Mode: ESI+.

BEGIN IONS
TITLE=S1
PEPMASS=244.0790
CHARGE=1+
58.0657 5 C3H8N+
70.0656 7 C4H8N+
72.0813 4 C4H10N+
84.0812 9 C5H10N+
100.0759 17 C5H10NO+
102.0915 9 C5H12NO+
104.1072 37 C5H14NO+
112.0506 100
113.0540 4
117.1022 8
184.9373 3
203.0533 3
226.0683 7 C8H13NNaO5+
244.0785 47 C8H15NNaO6+ precursor
END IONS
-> Ion C8H15NNaO6+, likely [M+Na]+ of C8H15NO6; structure open. Class: Organooxygen compounds. Retention 19 s.
Structure candidates for C8H15NO6 [M+Na]+, most likely first: N-acetylglucosamine, CC(=O)NC1C(O)OC(CO)C(O)C1O 8%; N-Acetyl-D-Mannosamine, CC(=O)NC(C=O)C(O)C(O)C(O)CO 7%; not listed 85%

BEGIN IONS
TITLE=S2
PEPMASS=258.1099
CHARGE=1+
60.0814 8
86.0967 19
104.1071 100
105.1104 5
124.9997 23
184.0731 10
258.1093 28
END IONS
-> Unknown. Retention 20 s.

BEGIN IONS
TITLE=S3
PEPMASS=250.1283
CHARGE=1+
70.0657 35 C4H8N+
72.0813 30 C4H10N+
84.0812 28 C5H10N+
85.0288 100 C4H5O2+
86.0321 20
87.0320 15
101.0086 14
102.0916 14 C5H12NO+
114.0663 12
116.0707 61 C5H10NO2+
118.0863 85 C5H12NO2+
119.0187 11
129.0032 25
131.0577 14
134.1174 45 C6H16NO2+
137.0459 19
143.0189 21
147.0137 24
168.1017 33 C9H14NO2+
186.1123 83 C9H16NO3+
189.0242 31
204.1230 24 C9H18NO4+
214.1071 46 C10H16NO4+
232.1175 96 C10H18NO5+
233.1209 12
234.0970 10 C9H16NO6+
248.1488 28
250.1280 11 C10H20NO6+ precursor
END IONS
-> [M+H]+ of CAR 3:0;O2, C10H19NO6 (rule-based lipid annotation). Retention 24 s.

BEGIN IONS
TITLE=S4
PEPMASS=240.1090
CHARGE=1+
58.0658 12
61.0403 6
70.0656 15
72.0813 6
84.0447 8
84.0811 14
86.0355 6
86.0604 7
86.0967 9
87.0444 13
89.0599 8
104.0707 21
126.0661 22
127.0610 7 C4H7N4O+
136.0757 15
137.0456 39
154.0719 7 C5H8N5O+
165.0643 72 C6H7N5O+•
166.0723 22 C6H8N5O+
168.0877 42 C6H10N5O+
178.0723 10 C7H8N5O+
179.0799 26 C7H9N5O+•
180.0882 18 C7H10N5O+
195.0747 12 C7H9N5O2+•
196.0826 69 C7H10N5O2+
198.9846 11
222.0977 20
240.1052 100
END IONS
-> Formula C9H13N5O3, ion [M+H]+. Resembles Dihydrobiopterin (CC(O)C(O)C1=Nc2c(O)nc(=N)[nH]c2NC1) but not peak for peak; possibly an isomer. Belongs to Organoheterocyclic compounds > Pteridines and derivatives. Retention 24 s.

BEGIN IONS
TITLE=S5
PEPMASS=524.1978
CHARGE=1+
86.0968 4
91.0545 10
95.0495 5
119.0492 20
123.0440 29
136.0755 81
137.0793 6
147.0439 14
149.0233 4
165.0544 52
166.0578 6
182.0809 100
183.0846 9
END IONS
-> No confident match or formula. Retention 25 s.

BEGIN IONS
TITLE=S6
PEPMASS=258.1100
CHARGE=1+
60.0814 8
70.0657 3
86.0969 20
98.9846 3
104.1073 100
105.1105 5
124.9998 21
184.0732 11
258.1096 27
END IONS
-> Unassigned. Retention 31 s.

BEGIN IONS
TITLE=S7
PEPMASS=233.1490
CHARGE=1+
55.0549 9 C4H7+
56.0501 9 C3H6N+
60.0814 9 C3H10N+
69.0704 6 C5H9+
70.0657 34 C4H8N+
72.0813 56 C4H10N+
74.0605 13 C3H8NO+
81.0339 14 C5H5O+
84.0448 9 C4H6NO+
84.0812 21 C5H10N+
85.0288 100 C4H5O2+
86.0968 27 C5H12N+
91.0546 13 C7H7+
105.0701 19 C8H9+
116.0706 10 C5H10NO2+
118.0864 28 C5H12NO2+
120.0809 18 C8H10N+
132.0807 15 C9H10N+
134.0811 25 C5H12NO3+
173.0807 10 C8H13O4+
188.1432 8
188.9246 9
193.9301 14
211.9404 11
214.1074 15
214.1434 19
216.0858 7
216.1224 13 C10H18NO4+
END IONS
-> Ion formula C10H21N2O4+; adduct and structure open. Retention 36 s.

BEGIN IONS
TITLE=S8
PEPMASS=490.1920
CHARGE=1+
69.0341 15 C4H5O+
70.0657 31 C4H8N+
72.0813 9 C4H10N+
81.0341 10 C5H5O+
84.0449 9 C4H6NO+
84.0812 25 C5H10N+
85.0288 23 C4H5O2+
86.0967 16 C5H12N+
91.0545 13 C7H7+
97.0285 17 C5H5O2+
110.0715 8
112.0506 12
120.0809 100 C8H10N+
121.0844 8
129.1025 12
132.0808 27 C9H10N+
136.0617 15 C4H10NO4+
166.0861 45 C9H12NO2+
184.0733 13 C9H12O4+•
244.0966 11 C14H14NO3+
246.1117 7 C14H16NO3+
264.1223 17 C14H18NO4+
292.1166 28
310.1278 78 C15H20NO6+
311.1326 10
323.9906 8
472.1805 25 C21H30NO11+
473.1843 7
END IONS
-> Ion C21H32NO12+, likely [M+H]+ of C21H31NO12; structure open. Retention 40 s.

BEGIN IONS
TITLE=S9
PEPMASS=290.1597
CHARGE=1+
55.0550 8 C4H7+
57.0342 3 C3H5O+
60.0815 17 C3H10N+
70.0657 8
72.0813 5
83.0496 9 C5H7O+
84.0813 5
85.0289 100 C4H5O2+
86.0322 4
86.0968 5
101.0601 16 C5H9O2+
111.0443 38 C6H7O2+
127.0391 5
129.0547 15 C6H9O3+
144.1016 4 C7H14NO2+
147.0650 3
159.0279 3
213.0754 10 C10H13O5+
231.0861 9 C10H15O6+
268.8907 5
290.1593 76 C13H24NO6+ precursor
END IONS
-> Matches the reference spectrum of CAR 6:1;O2: C13H23NO6, ion [M+H]+. (acylcarnitine). Retention 45 s.

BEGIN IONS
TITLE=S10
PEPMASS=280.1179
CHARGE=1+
55.0550 22 C4H7+
67.0548 38 C5H7+
69.0704 33 C5H9+
70.0657 45 C4H8N+
72.0813 37 C4H10N+
79.0547 20 C6H7+
81.0703 47 C6H9+
83.0860 22 C6H11+
84.0812 30 C5H10N+
85.0287 24 C4H5O2+
87.0318 37
91.0546 56 C7H7+
95.0858 41 C7H11+
103.0544 22 C8H7+
120.0808 100 C8H10N+
123.0792 37
130.0650 30 C9H8N+
131.0576 25
132.0807 37 C9H10N+
136.0615 50 C4H10NO4+
136.0754 21 C8H10NO+
144.0806 22 C10H10N+
149.0232 31 C8H5O3+
156.0806 24 C11H10N+
174.9688 24
234.1119 83 C13H16NO3+
262.1066 92 C14H16NO4+
280.1174 77 C14H18NO5+ precursor
END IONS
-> Ion formula C14H18NO5+; adduct and structure open. Retention 50 s.

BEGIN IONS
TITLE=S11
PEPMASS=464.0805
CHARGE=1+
70.0657 28
72.0813 13
76.0219 4
84.0448 9 C4H6NO+
84.0812 14 C5H10N+
86.0967 9 C5H12N+
97.0287 19 C5H5O2+
110.0716 4 C5H8N3+
112.0506 4 C4H6N3O+
120.0806 11
127.0867 5
129.1018 7 C6H13N2O+
136.0616 39
148.0620 5 C6H6N5+
162.0772 35
166.0862 5
188.0563 9
192.0511 18
206.0671 8
234.0611 8
242.0997 14
243.1031 11
252.0721 100
253.0755 11
276.0749 6
310.1767 5
344.2289 4
464.0790 10 C14H19N5O11P+ precursor
END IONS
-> C14H18N5O11P, [M+H]+: 2-[[9-[(2S,3S,4R,5R)-3,4-dihydroxy-5-(phosphonooxymethyl)oxolan-2-yl]purin-6-yl]amino]butanedioic acid or an isomer (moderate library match). O=C(O)CC(Nc1ncnc2c1ncn2C1OC(COP(=O)(O)O)C(O)C1O)C(=O)O. Class: Nucleosides, nucleotides, and analogues / Purine nucleotides. Retention 50 s.

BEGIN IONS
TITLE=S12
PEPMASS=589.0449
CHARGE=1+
70.0657 8 C4H8N+
72.0813 4
84.0811 7 C5H10N+
97.0286 25 C5H5O2+
120.9661 5
129.1019 4 C6H13N2O+
136.0617 100 C4H10NO4+
137.0648 6
152.0565 13 C4H10NO5+
180.0875 3
200.9321 29
216.9868 5
232.0823 5 C9H14NO6+
249.0473 10
296.9526 3
329.0143 4
347.0240 10
348.0686 3
426.9904 66
427.9913 5
428.0409 12
END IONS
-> Tentative composition C15H24N2NaO17P2+. Retention 56 s.
Structure candidates for C15H24N2O17P2 [M+Na]+, most likely first: Uridine diphosphate glucose, O=c1nc(O)ccn1C1OC(COP(=O)(O)OP(=O)(O)OC2OC(CO)C(O)C(O)C2O)C(O)C1O 27%; O=c1ccn(C2OC(COP(=O)(O)OP(=O)(O)OC3OC(C(O)CO)C(O)C3O)C(O)C2O)c(=O)[nH]1 3%; not listed 70%

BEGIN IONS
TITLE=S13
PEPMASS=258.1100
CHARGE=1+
55.0549 7 C4H7+
56.9655 4
57.0706 6 C4H9+
60.0815 10 C3H10N+
67.0549 4 C5H7+
69.0704 7 C5H9+
70.0658 17 C4H8N+
72.0813 12 C4H10N+
81.0704 5 C6H9+
84.0448 10 C4H6NO+
84.0813 16 C5H10N+
84.9602 4
86.0969 37 C5H12N+
91.0547 5 C7H7+
95.0859 4
98.9843 4 H4O4P+
104.1073 100 C5H14NO+
105.0700 5 C8H9+
105.1103 5
124.9998 23 C2H6O4P+
127.0502 9
129.1024 7
140.0686 6
164.0226 5
184.0729 10 C5H15NO4P+
234.9512 17
256.2629 18
258.1095 29 C8H21NO6P+ precursor
END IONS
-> Ion formula C8H21NO6P+; adduct and structure open. Retention 61 s.

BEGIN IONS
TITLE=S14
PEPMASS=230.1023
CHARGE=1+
56.9655 9
67.0547 7 C5H7+
69.0704 10 C5H9+
70.0657 100 C4H8N+
72.0814 16 C4H10N+
79.0547 6 C6H7+
81.0340 9 C5H5O+
81.0704 5 C6H9+
84.0448 6 C4H6NO+
84.0812 11 C5H10N+
85.0288 12 C4H5O2+
86.0969 88 C5H12N+
91.0546 6 C7H7+
98.0604 5 C5H8NO+
107.0493 8 C7H7O+
116.0707 64 C5H10NO2+
127.0320 13
128.9508 5
129.1023 6
136.9309 6
142.0863 5 C7H12NO2+
154.9415 14
156.0803 7
172.9521 22
210.9849 5
212.0896 6
228.2325 8
230.1001 10 C10H16NO5+ precursor
END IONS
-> Ion formula C10H16NO5+; adduct and structure open. Another ion of the same compound would help confirm this. Retention 67 s.

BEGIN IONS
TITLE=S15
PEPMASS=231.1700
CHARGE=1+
55.0549 6 C4H7+
56.9655 7
67.0548 6 C5H7+
69.0705 12 C5H9+
70.0657 51 C4H8N+
71.0496 7 C4H7O+
71.0690 8
72.0813 28 C4H10N+
79.0548 10 C6H7+
81.0339 12 C5H5O+
83.0496 8 C5H7O+
84.0449 7 C4H6NO+
84.0813 12 C5H10N+
85.0288 12 C4H5O2+
86.0968 100 C5H12N+
87.1001 8
91.0546 10 C7H7+
99.0443 10 C5H7O2+
105.0702 10 C8H9+
107.0494 15 C7H7O+
116.0707 18 C5H10NO2+
127.0321 14
128.9506 7
142.0864 8 C7H12NO2+
207.0237 8
214.1067 10
214.1427 8
231.1719 9 C11H23N2O3+ precursor
END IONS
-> Ion formula C11H23N2O3+; adduct and structure open. Retention 72 s.

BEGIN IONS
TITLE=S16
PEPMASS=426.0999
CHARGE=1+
58.9957 18 C2H3S+
70.0657 65 C4H8N+
71.0135 23 C3H3O2+
74.9905 18 C2H3OS+
76.0221 100 C2H6NS+
77.0062 15 C2H5OS+
84.0448 60 C4H6NO+
84.0812 20 C5H10N+
85.0111 24 C4H5S+
86.0064 17 C3H4NS+
97.0288 21 C5H5O2+
98.0606 17 C5H8NO+
102.0375 23 C4H8NS+
102.0554 18 C4H8NO2+
116.0166 33 C4H6NOS+
119.0164 28 C4H7O2S+
130.0500 22 C5H8NO3+
136.0618 89
142.0324 17 C6H8NOS+
144.0654 23 C6H10NO3+
162.0218 49 C5H8NO3S+
179.0484 96 C5H11N2O3S+
189.0327 52 C6H9N2O3S+
200.9321 16
205.0640 21 C7H13N2O3S+
233.0588 22
249.0532 37
308.0904 37 C10H18N3O6S+
END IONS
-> Ion C14H24N3O8S2+, likely [M+H]+ of C14H23N3O8S2; structure open. Retention 74 s.
Structure candidates for C14H23N3O8S2 [M+H]+, most likely first: CSC(CC(=O)O)SCC(NC(=O)CCC(N)C(=O)O)C(=O)NCC(=O)O (in silico) 22%; not listed 78%

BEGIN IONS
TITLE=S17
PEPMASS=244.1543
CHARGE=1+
55.0550 10 C4H7+
56.9654 6
67.0549 9 C5H7+
69.0704 10 C5H9+
70.0657 16 C4H8N+
72.0812 12 C4H10N+
79.0548 8 C6H7+
81.0702 10 C6H9+
83.0496 10 C5H7O+
84.0449 7 C4H6NO+
84.0812 20 C5H10N+
85.0288 100 C4H5O2+
86.0969 18 C5H12N+
91.0547 12 C7H7+
93.0703 9 C7H9+
95.0859 10 C7H11+
105.0702 11 C8H9+
112.0507 35
113.0347 51
119.0855 6 C9H11+
129.1022 7
133.1011 8 C10H13+
142.0321 14
156.1018 5 C8H14NO2+
185.0808 16 C9H13O4+
188.9246 5
228.1228 12 C11H18NO4+
244.1537 27 C12H22NO4+ precursor
END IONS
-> Ion formula C12H22NO4+; adduct and structure open. Retention 99 s.

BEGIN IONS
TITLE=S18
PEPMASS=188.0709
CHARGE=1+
55.9351 8
56.9655 14
67.0548 9 C5H7+
70.0657 10
72.0814 14
84.0449 23 C4H6NO+
84.9601 9
85.0289 34 C4H5O2+
86.0605 9
91.0546 29 C7H7+
98.0603 10
112.0759 10
114.0552 35
118.0653 54 C8H8N+
121.9661 11
126.0550 35
128.0703 9
140.0706 18
142.0863 8
142.1227 16
142.9818 8
144.0807 24 C10H10N+
146.0600 100 C9H8NO+
147.0635 8
162.0548 16 C9H8NO2+
170.0598 9 C11H8NO+
186.0760 15
188.0707 37 C11H10NO2+ precursor
END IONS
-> Ion formula C11H10NO2+; adduct and structure open. Possibly formed in the source. Retention 104 s.

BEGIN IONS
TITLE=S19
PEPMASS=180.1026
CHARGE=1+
55.0185 4
69.0341 3
72.0813 5 C4H10N+
79.0547 6 C6H7+
84.0812 10 C5H10N+
86.0968 4
91.0545 7 C7H7+
93.0702 3
95.0494 5 C6H7O+
103.0544 5 C8H7+
105.0337 45 C7H5O+
108.0446 10 C6H6NO+
119.0492 6 C8H7O+
120.0808 100 C8H10N+
121.0650 5 C8H9O+
121.0841 9
123.0441 4 C7H7O2+
125.0597 4 C7H9O2+
134.0599 4 C8H8NO+
135.0440 5 C8H7O2+
136.0756 11 C8H10NO+
152.0704 7 C8H10NO2+
153.0547 4
154.0860 4 C8H12NO2+
162.0911 4 C10H12NO+
163.0388 4
178.1220 3
180.1012 10 C10H14NO2+ precursor
END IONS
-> Ion C10H14NO2+, likely [M+H]+ of C10H13NO2; structure open. Retention 125 s.
Structure candidates for C10H13NO2 [M+H]+, most likely first: Methyl l-phenylalaninate, COC(=O)C(N)Cc1ccccc1 26%; not listed 74%

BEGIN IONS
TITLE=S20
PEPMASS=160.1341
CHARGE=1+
55.0550 8 C4H7+
55.9351 6
60.0815 6 C3H10N+
69.0705 10 C5H9+
72.0813 6 C4H10N+
84.0448 5 C4H6NO+
85.0288 5 C4H5O2+
86.0968 7 C5H12N+
97.1014 4
102.0916 3
103.0392 8
114.0552 3
114.0916 9 C6H12NO+
114.1278 100 C7H16N+
115.1312 7
116.0706 3
117.9596 4
118.0652 16
128.9507 4
132.0808 7
160.1331 4 C8H18NO2+ precursor
END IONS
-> Ion formula C8H18NO2+; adduct and structure open. Class: Carboxylic acids and derivatives. Retention 134 s.

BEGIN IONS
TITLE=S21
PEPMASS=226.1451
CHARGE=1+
55.0550 5 C4H7+
67.0548 24 C5H7+
69.0705 12 C5H9+
76.0398 36 C2H6NO2+
79.0547 3
81.0704 26 C6H9+
83.0496 4 C5H7O+
86.0968 5 C5H12N+
91.0546 3
93.0701 4
95.0495 4 C6H7O+
95.0859 5 C7H11+
105.0701 4
107.0857 9 C8H11+
109.0652 5 C7H9O+
109.1014 100 C8H13+
110.1046 8
112.0759 4
123.1169 26 C9H15+
124.0759 4 C7H10NO+
133.1013 4 C10H13+
151.1116 11 C10H15O+
158.0811 8 C7H12NO3+
166.0496 8
170.0810 7 C8H12NO3+
180.1380 14 C11H18NO+
208.1329 4 C12H18NO2+
226.1430 23 C12H20NO3+ precursor
END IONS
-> Ion formula C12H20NO3+; adduct and structure open. Class: Carboxylic acids and derivatives. Retention 137 s.

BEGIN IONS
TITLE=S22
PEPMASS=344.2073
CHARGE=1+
55.0550 4 C4H7+
60.0814 13 C3H10N+
67.0548 5 C5H7+
69.0705 7 C5H9+
70.0657 16 C4H8N+
72.0813 9 C4H10N+
81.0703 5 C6H9+
84.0812 4
85.0288 100 C4H5O2+
86.0968 17 C5H12N+
91.0547 3
93.0702 5 C7H9+
95.0858 22 C7H11+
97.1015 6 C7H13+
105.0702 3
109.1013 3
120.0809 3
121.1011 3
137.0961 3
139.1117 10 C9H15O+
144.1017 3
185.1648 4
239.1277 5 C13H19O4+
241.1429 19 C13H21O4+
287.1481 3
344.2062 24 C17H30NO6+ precursor
END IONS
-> Level 3: CAR 10:2;O2 | C17H29NO6 | [M+H]+. Retention 141 s.

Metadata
Source: Mus musculus
Acquired on: Q Exactive Plus
This injection: method: C8 column, positive mode, Q Exactive Plus; strain: C3H/HeJ; health: acute Chagas disease; material: liver; treatment: infected, benznidazole; time: 17 days after infection
Dataset: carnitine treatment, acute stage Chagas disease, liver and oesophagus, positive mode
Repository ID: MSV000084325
